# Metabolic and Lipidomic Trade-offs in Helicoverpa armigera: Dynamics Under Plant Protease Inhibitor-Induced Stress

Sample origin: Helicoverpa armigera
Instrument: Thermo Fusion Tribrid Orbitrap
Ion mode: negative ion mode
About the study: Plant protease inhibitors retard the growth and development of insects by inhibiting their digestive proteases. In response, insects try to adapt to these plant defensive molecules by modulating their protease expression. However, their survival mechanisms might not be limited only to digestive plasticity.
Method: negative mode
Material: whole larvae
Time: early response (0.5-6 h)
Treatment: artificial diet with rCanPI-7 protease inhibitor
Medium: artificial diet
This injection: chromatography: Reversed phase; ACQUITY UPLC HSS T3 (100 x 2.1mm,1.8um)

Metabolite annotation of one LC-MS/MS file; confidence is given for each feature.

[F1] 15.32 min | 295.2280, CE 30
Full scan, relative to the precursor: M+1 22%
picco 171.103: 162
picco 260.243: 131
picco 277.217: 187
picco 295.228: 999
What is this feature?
Ion formula C18H31O3-; adduct and structure open. Class: Fatty Acyls. Confidence 1.00.
Assigned peaks: 171.103 C9H15O3-; 277.217 C18H29O2- loss of H2O; 295.228 C18H31O3- (precursor)

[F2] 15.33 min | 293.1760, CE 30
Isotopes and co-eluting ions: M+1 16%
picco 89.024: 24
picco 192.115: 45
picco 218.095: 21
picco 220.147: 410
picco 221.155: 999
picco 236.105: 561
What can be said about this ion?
Level 4: C17H25O4-.
Assigned peaks: 220.147 C14H20O2-•; 221.155 C14H21O2- loss of C3H4O2; 236.105 C13H16O4-•

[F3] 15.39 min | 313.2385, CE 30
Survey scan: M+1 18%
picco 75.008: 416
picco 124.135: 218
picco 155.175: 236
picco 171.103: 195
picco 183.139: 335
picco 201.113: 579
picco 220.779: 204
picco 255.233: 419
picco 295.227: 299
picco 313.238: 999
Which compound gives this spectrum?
Ion formula C18H33O4-; adduct and structure open. Class: Fatty Acyls. Confidence 0.91.
Assigned peaks: 75.008 C2H3O3-; 171.103 C9H15O3-; 183.139 C11H19O2-; 201.113 C10H17O4-; 255.233 C16H31O2- loss of C2H2O2; 295.227 C18H31O3- loss of H2O; 313.238 C18H33O4- (precursor)
